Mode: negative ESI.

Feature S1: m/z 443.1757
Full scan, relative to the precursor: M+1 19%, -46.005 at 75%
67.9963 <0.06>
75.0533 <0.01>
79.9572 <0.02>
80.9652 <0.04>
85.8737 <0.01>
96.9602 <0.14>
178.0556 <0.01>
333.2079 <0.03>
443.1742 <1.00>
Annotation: Ion formula C21H31O8S-; adduct and structure open. Likely class: Steroids and steroid derivatives. Retention time: 10.0 min. CE 30.
Peak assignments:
443.1742 C21H31O8S- (precursor)
333.2079 C20H29O4- loss of CH2O4S
96.9602 HO4S-
80.9652 HO3S-

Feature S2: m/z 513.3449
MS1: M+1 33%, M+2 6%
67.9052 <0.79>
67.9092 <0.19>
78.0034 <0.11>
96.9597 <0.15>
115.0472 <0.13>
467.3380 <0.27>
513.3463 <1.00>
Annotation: Unassigned. Retention time: 10.1 min. CE 30.

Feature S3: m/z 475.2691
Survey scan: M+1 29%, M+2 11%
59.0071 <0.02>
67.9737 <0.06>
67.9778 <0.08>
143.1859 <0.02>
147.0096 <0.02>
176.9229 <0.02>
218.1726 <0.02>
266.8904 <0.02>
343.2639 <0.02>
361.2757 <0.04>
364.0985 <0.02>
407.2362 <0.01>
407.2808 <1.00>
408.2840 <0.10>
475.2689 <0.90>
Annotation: Ion formula C25H40NaO7-; adduct and structure open. This ion alone may not settle the call. Retention time: 10.1 min. CE 30.
Peak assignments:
475.2689 C25H40NaO7- (precursor)
407.2808 C24H39O5- loss of CHNaO2
361.2757 C23H37O3- loss of C2H3NaO4

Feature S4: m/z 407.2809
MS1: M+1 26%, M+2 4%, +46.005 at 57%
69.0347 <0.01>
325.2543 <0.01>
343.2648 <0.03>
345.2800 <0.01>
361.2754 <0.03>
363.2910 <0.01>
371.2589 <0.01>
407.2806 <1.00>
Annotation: Ion formula C24H39O5-; adduct and structure open. Likely class: Steroids and steroid derivatives. Retention time: 10.1 min. CE 30.
Peak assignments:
407.2806 C24H39O5- (precursor)
371.2589 C24H35O3- loss of 2 H2O
363.2910 C23H39O3- loss of CO2
361.2754 C23H37O3- loss of CH2O2
345.2800 C23H37O2- loss of CH2O3
343.2648 C23H35O2- loss of CH2O2 + H2O
325.2543 C23H33O- loss of CH6O4
69.0347 C4H5O-

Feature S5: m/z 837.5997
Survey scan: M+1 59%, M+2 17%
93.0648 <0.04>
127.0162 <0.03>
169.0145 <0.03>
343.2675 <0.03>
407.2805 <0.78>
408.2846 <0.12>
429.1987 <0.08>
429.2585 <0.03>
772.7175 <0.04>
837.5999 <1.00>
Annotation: No annotation. Retention time: 10.1 min. CE 30.

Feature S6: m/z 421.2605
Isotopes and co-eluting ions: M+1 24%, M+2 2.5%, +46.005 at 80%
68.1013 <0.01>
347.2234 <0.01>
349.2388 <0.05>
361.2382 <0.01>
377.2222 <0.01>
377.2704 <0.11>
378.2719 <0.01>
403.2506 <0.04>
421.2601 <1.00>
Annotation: Ion formula C24H37O6-; adduct and structure open. Retention time: 10.3 min. CE 30.
Peak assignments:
421.2601 C24H37O6- (precursor)
377.2704 C23H37O4- loss of CO2
361.2382 C22H33O4- loss of C2H4O2
349.2388 C21H33O4- loss of C3H4O2
347.2234 C21H31O4- loss of C3H6O2

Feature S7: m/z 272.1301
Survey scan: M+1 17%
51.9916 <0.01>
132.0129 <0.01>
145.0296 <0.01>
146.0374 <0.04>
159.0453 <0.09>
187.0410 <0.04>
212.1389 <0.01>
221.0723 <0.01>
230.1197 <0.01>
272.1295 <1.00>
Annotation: C16H18NO3-; most likely C16H19NO3 as [M-H]-. No structure assigned. Retention time: 10.3 min. CE 30.
Chance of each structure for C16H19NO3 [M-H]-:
O=C(C=CC=Cc1ccc(O)c(O)c1)N1CCCCC1 24%
none of these 76%
Peak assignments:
272.1295 C16H18NO3- (precursor)
159.0453 C10H7O2- loss of C6H11NO
146.0374 C9H6O2-•
145.0296 C9H5O2- loss of C7H13NO

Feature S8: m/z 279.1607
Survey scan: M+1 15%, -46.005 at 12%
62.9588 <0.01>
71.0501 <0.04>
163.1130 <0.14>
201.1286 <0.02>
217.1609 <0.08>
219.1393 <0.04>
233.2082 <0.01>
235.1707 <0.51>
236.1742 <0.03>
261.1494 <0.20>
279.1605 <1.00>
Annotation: Ion formula C16H23O4-; adduct and structure open. Retention time: 10.4 min. CE 30.
Peak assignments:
279.1605 C16H23O4- (precursor)
261.1494 C16H21O3- loss of H2O
235.1707 C15H23O2- loss of CO2
219.1393 C14H19O2- loss of C2H4O2
201.1286 C14H17O- loss of C2H6O3
163.1130 C11H15O- loss of C5H8O3
71.0501 C4H7O-

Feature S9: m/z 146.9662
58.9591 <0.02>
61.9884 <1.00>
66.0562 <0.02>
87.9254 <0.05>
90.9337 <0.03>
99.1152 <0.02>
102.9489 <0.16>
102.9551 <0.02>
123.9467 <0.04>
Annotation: No annotation. Retention time: 10.4 min. CE 30.

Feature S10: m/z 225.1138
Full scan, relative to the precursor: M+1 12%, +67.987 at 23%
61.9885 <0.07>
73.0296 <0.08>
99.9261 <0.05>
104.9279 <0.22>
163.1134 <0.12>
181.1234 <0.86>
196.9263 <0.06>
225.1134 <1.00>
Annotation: C12H17O4-; most likely C12H18O4 as [M-H]-. No structure assigned. Retention time: 10.4 min. CE 30.
Chance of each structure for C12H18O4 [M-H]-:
2,9-dimethyldec-5-ynedioic acid, CC(CCC#CCCC(C)C(=O)O)C(=O)O 15%
none of these 85%
Peak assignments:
225.1134 C12H17O4- (precursor)
181.1234 C11H17O2- loss of CO2
163.1134 C11H15O- loss of CH2O3
73.0296 C3H5O2- loss of C9H12O2

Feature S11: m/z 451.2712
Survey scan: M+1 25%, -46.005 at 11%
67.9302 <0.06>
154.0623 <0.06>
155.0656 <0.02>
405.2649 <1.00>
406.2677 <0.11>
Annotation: Ion formula C25H39O7-; adduct and structure open. Likely class: Steroids and steroid derivatives. Retention time: 10.5 min. CE 30.
Peak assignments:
405.2649 C24H37O5- loss of CH2O2

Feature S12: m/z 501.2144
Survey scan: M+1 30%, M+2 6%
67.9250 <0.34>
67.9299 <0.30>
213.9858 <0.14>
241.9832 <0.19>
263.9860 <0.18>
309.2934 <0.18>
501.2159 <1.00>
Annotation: Not annotated. Retention time: 10.5 min. CE 30.

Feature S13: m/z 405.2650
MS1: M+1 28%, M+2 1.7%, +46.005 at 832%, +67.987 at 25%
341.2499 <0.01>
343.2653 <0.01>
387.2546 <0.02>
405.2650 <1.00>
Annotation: C24H37O5-; most likely C24H38O5 as [M-H]-. No structure assigned. Likely class: Steroids and steroid derivatives. Retention time: 10.6 min. CE 30.
Chance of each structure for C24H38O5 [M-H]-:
CCCC(C)C1C(O)(O)CC2C3CCC4CCCCC4(C(=O)O)C3CC(=O)C21C 7%
CC(CCC(=O)O)C1CCC2C3C(CCC12C)C1(C)CCC(O)CC1(O)C3C=O 5%
CC(CCC(=O)O)C1CCC2C3C(=CC(O)C12C)C1(C)CCC(O)CC1CC3O 5%
CC(CCC(=O)O)C1CCC2C3CCC4CC(O)CCC4(C)C3C(O)C(=O)C12C 3%
none of these 80%
Peak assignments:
405.2650 C24H37O5- (precursor)
387.2546 C24H35O4- loss of H2O
343.2653 C23H35O2- loss of CH2O3

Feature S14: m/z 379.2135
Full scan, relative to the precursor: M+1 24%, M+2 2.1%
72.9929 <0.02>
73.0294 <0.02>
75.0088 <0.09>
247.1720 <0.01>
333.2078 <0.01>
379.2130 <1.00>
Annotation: Ion formula C21H31O6-; adduct and structure open. Likely class: Steroids and steroid derivatives. Retention time: 10.7 min. CE 30.
Peak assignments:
379.2130 C21H31O6- (precursor)
333.2078 C20H29O4- loss of CH2O2
75.0088 C2H3O3-
73.0294 C3H5O2-
72.9929 C2HO3-

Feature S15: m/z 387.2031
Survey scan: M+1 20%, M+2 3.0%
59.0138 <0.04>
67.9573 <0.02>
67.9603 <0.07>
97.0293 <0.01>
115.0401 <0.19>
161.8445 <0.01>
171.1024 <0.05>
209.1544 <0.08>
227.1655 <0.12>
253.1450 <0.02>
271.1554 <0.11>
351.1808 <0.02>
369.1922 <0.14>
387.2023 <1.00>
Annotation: C19H31O8-; most likely C19H32O8 as [M-H]-. No structure assigned. Likely class: Fatty Acyls. Retention time: 10.7 min. CE 30.
Peak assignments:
387.2023 C19H31O8- (precursor)
369.1922 C19H29O7- loss of H2O
351.1808 C19H27O6- loss of 2 H2O
271.1554 C14H23O5- loss of C5H8O3
253.1450 C14H21O4- loss of C5H10O4
227.1655 C13H23O3- loss of C6H8O5
209.1544 C13H21O2- loss of C6H10O6
171.1024 C9H15O3-
115.0401 C5H7O3-
97.0293 C5H5O2-
59.0138 C2H3O2-

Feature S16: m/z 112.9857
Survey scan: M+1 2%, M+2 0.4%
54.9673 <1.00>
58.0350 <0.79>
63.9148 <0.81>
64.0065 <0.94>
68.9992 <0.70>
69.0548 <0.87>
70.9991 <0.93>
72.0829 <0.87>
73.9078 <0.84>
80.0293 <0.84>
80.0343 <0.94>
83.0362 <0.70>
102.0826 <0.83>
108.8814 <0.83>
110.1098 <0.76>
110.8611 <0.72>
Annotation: No annotation. Retention time: 10.7 min. CE 30.

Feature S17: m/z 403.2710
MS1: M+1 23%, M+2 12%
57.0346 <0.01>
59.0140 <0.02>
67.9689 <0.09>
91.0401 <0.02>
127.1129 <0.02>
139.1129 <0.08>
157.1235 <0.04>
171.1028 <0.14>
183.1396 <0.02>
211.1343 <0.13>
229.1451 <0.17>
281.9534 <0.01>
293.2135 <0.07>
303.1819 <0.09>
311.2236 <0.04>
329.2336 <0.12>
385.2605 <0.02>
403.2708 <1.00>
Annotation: Ion formula C21H39O7-; adduct and structure open. Likely class: Fatty Acyls. Retention time: 10.9 min. CE 30.
Peak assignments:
403.2708 C21H39O7- (precursor)
385.2605 C21H37O6- loss of H2O
329.2336 C18H33O5- loss of C3H6O2
311.2236 C18H31O4- loss of C3H8O3
303.1819 C15H27O6- loss of C6H12O
229.1451 C12H21O4- loss of C9H18O3
211.1343 C12H19O3- loss of C9H20O4
183.1396 C11H19O2-
171.1028 C9H15O3-
157.1235 C9H17O2-
139.1129 C9H15O-
127.1129 C8H15O-
91.0401 C3H7O3-
59.0140 C2H3O2-
57.0346 C3H5O-

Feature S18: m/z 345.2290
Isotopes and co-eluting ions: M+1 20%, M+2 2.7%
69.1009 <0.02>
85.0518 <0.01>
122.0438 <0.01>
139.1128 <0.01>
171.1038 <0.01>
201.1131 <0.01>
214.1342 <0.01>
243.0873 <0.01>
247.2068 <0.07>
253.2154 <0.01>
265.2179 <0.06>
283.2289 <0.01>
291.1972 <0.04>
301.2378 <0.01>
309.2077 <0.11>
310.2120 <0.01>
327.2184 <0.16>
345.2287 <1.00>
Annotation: C18H33O6-; most likely C18H34O6 as [M-H]-. No structure assigned. Likely class: Fatty Acyls. Retention time: 10.9 min. CE 30.
Chance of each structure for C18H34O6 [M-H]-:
Phloionic acid, O=C(O)CCCCCCCC(O)C(O)CCCCCCCC(=O)O 30%
O=C(O)CCCCCCCCC(O)C(O)CCCCCCC(=O)O (in silico) 3%
none of these 67%
Peak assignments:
345.2287 C18H33O6- (precursor)
327.2184 C18H31O5- loss of H2O
309.2077 C18H29O4- loss of 2 H2O
301.2378 C17H33O4- loss of CO2
291.1972 C18H27O3- loss of 3 H2O
265.2179 C17H29O2- loss of CH4O4
247.2068 C17H27O- loss of CH6O5
201.1131 C10H17O4- loss of C8H16O2
139.1128 C9H15O-

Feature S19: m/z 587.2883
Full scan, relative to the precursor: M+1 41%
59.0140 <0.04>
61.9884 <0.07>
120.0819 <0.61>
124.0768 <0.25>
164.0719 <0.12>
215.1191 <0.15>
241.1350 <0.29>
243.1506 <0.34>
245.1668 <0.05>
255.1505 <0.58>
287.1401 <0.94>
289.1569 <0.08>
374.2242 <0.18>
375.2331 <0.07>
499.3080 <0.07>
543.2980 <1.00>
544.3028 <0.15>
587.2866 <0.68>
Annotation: C33H39N4O6-; most likely C33H40N4O6 as [M-H]-. No structure assigned. Likely class: Tetrapyrroles and derivatives. Retention time: 11.0 min. CE 30.
Chance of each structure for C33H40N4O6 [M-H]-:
CCC1=C(C)C(C=c2[nH]c(=Cc3[nH]c(CC4NC(=O)C(C)=C4CC)c(C)c3CCC(=O)O)c(CCC(=O)O)c2C)=NC1=O 26%
C=CC1=C(C)C(=O)NC1Cc1[nH]c(Cc2[nH]c3c(c2C)C(=O)CC3=C2NC(C(=O)O)C(C)C2CCC(=O)O)c(CC)c1C 7%
CCC1=C(C)C(=O)NC1=Cc1[nH]c(Cc2[nH]c(C=C3NC(=O)C(C)=C3CC)c(CCC(=O)O)c2C)c(C)c1CCC(=O)O 4%
none of these 63%
Peak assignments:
587.2866 C33H39N4O6- (precursor)
543.2980 C32H39N4O4- loss of CO2
499.3080 C31H39N4O2- loss of C2O4
375.2331 C26H31O2-
374.2242 C24H28N3O-
287.1401 C16H19N2O3-
255.1505 C16H19N2O-
245.1668 C15H21N2O-
243.1506 C15H19N2O-
241.1350 C15H17N2O-
215.1191 C13H15N2O-
164.0719 C9H10NO2-
124.0768 C7H10NO-
120.0819 C8H10N-
59.0140 C2H3O2-

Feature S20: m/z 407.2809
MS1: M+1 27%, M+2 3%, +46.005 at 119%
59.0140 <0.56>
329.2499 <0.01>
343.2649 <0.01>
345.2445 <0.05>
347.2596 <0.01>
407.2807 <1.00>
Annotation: Ion formula C24H39O5-; adduct and structure open. Likely class: Steroids and steroid derivatives. Retention time: 11.0 min. CE 30.
Peak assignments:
407.2807 C24H39O5- (precursor)
345.2445 C22H33O3- loss of C2H6O2
59.0140 C2H3O2-

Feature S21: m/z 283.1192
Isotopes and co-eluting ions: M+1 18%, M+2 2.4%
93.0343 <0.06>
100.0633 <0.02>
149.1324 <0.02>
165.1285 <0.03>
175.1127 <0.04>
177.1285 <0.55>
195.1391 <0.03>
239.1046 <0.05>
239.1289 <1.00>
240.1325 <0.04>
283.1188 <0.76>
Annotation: C14H19O6-; most likely C14H20O6 as [M-H]-. No structure assigned. Retention time: 11.0 min. CE 30.
Chance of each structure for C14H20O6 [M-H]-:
Cc1c(CCCC(C)O)oc(CCC(=O)O)c1C(=O)O 15%
Rhytismatone A, CCCCCCCC(O)=C1C(=O)CC(C(=O)O)OC1=O 14%
CCCCCCC1OC(=O)C2C(CC(=O)O)C(=O)OC12 (in silico) 6%
none of these 65%
Peak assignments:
283.1188 C14H19O6- (precursor)
239.1289 C13H19O4- loss of CO2
177.1285 C12H17O- loss of C2H2O5
93.0343 C6H5O- loss of C8H14O5

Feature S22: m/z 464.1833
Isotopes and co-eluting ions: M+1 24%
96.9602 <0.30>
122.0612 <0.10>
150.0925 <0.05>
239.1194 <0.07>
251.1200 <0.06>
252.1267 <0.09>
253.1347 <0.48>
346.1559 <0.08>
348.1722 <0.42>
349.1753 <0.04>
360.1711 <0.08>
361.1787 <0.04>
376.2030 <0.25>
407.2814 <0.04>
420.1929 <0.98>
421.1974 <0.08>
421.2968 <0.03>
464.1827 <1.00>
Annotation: C25H26N3O6-; most likely C25H27N3O6 as [M-H]-. No structure assigned. Likely class: Tetrapyrroles and derivatives. Retention time: 11.1 min. CE 30.
Chance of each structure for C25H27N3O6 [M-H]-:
Uroerythrin, C=CC1=C(C)C(=O)N=C1C=c1[nH]c(=Cc2[nH]c(O)c(C)c2CCC(=O)O)c(CCC(=O)O)c1C 43%
C=CC1=C(C)C(C=c2[nH]c(=Cc3[nH]c(O)c(C)c3CCC(=O)O)c(CCC(=O)O)c2C)=NC1=O 23%
none of these 34%
Peak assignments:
464.1827 C25H26N3O6- (precursor)
420.1929 C24H26N3O4- loss of CO2
376.2030 C23H26N3O2- loss of C2O4
360.1711 C22H22N3O2- loss of C3H4O4
348.1722 C21H22N3O2- loss of C4H4O4
346.1559 C21H20N3O2- loss of C4H6O4
253.1347 C16H17N2O-
239.1194 C15H15N2O-
150.0925 C9H12NO-
122.0612 C7H8NO-

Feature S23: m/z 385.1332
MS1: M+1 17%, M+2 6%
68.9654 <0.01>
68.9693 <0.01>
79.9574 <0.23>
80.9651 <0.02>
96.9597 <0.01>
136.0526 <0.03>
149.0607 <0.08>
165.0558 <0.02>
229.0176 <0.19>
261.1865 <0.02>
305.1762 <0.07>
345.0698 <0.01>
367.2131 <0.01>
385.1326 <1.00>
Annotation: C18H25O7S-; most likely C18H26O7S as [M-H]-. No structure assigned. Likely class: Benzopyrans. Retention time: 11.1 min. CE 30.
Chance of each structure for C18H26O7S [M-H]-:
Cc1c(OS(=O)(=O)O)cc2c(c1C)OC(C)(CCCC(C)C(=O)O)CC2 (in silico) 20%
none of these 80%
Peak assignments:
385.1326 C18H25O7S- (precursor)
305.1762 C18H25O4- loss of SO3
261.1865 C17H25O2- loss of CO5S
229.0176 C9H9O5S- loss of C9H16O2
165.0558 C9H9O3-
149.0607 C9H9O2-
136.0526 C8H8O2-•
80.9651 HO3S-

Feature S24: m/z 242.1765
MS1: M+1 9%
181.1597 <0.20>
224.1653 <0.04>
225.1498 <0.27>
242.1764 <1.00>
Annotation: C13H24NO3-; most likely C13H25NO3 as [M-H]-. No structure assigned. Likely class: Fatty Acyls. Retention time: 11.1 min. CE 30.
Chance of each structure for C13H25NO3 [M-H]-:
13-amino-13-oxotridecanoic acid, NC(=O)CCCCCCCCCCCC(=O)O (in silico) 17%
none of these 83%
Peak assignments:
242.1764 C13H24NO3- (precursor)
225.1498 C13H21O3- loss of NH3
224.1653 C13H22NO2- loss of H2O
181.1597 C12H21O- loss of CH3NO2

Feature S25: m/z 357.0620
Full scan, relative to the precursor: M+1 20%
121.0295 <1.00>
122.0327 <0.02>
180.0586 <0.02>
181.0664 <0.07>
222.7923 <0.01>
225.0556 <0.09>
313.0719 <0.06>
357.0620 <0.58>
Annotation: C18H13O8-; most likely C18H14O8 as [M-H]-. No structure assigned. Retention time: 11.1 min. CE 30.
Chance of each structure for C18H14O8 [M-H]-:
4-[2-(4-carboxybenzoyl)oxyethoxycarbonyl]benzoic acid, O=C(O)c1ccc(C(=O)OCCOC(=O)c2ccc(C(=O)O)cc2)cc1 30%
3-[2-(3-carboxybenzoyl)oxyethoxycarbonyl]benzoic acid, O=C(O)c1cccc(C(=O)OCCOC(=O)c2cccc(C(=O)O)c2)c1 5%
none of these 65%
Peak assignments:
357.0620 C18H13O8- (precursor)
313.0719 C17H13O6- loss of CO2
225.0556 C14H9O3- loss of C4H4O5
181.0664 C13H9O- loss of C5H4O7
121.0295 C7H5O2-

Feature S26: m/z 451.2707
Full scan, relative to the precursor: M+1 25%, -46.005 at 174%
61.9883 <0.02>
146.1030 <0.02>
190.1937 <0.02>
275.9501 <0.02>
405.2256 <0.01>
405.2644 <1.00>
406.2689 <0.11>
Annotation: Ion formula C25H39O7-; adduct and structure open. Likely class: Steroids and steroid derivatives. Retention time: 11.1 min. CE 30.
Peak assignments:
405.2644 C24H37O5- loss of CH2O2

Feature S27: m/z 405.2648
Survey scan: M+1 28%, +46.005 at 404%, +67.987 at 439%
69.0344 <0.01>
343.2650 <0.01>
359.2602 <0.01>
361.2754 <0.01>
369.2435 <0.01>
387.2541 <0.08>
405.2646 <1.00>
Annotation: Ion formula C24H37O5-; adduct and structure open. Likely class: Steroids and steroid derivatives. Retention time: 11.2 min. CE 30.
Peak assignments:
405.2646 C24H37O5- (precursor)
387.2541 C24H35O4- loss of H2O
369.2435 C24H33O3- loss of 2 H2O
361.2754 C23H37O3- loss of CO2
359.2602 C23H35O3- loss of CH2O2
343.2650 C23H35O2- loss of CH2O3
69.0344 C4H5O-

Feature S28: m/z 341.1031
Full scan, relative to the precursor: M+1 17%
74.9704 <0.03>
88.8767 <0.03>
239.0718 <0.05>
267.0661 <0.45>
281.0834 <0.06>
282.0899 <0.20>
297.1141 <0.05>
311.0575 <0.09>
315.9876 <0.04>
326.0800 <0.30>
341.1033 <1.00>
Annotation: Ion formula C19H17O6-; adduct and structure open. Likely class: Stilbenes. Retention time: 11.2 min. CE 30.
Peak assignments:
341.1033 C19H17O6- (precursor)
326.0800 C18H14O6-•
297.1141 C18H17O4- loss of CO2
282.0899 C17H14O4-•
267.0661 C16H11O4- loss of C3H6O2
239.0718 C15H11O3- loss of C4H6O3

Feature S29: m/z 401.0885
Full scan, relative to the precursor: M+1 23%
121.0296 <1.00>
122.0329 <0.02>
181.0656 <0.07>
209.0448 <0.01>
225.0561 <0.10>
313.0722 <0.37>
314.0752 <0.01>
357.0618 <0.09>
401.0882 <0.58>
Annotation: Ion formula probably C20H17O9-. Retention time: 11.2 min. CE 30.
Chance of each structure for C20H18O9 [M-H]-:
O=C(O)c1ccc(C(=O)OCCOC(=O)c2ccc(C(=O)OCCO)cc2)cc1 34%
O=C(O)c1ccc(C(=O)OCCOCCOC(=O)c2ccc(C(=O)O)cc2)cc1 8%
none of these 58%
Peak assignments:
401.0882 C20H17O9- (precursor)
357.0618 C18H13O8- loss of C2H4O
313.0722 C17H13O6- loss of C3H4O3
225.0561 C14H9O3- loss of C6H8O6
181.0656 C13H9O-
121.0296 C7H5O2-

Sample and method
MS platform: Thermo Scientific Q Exactive Plus
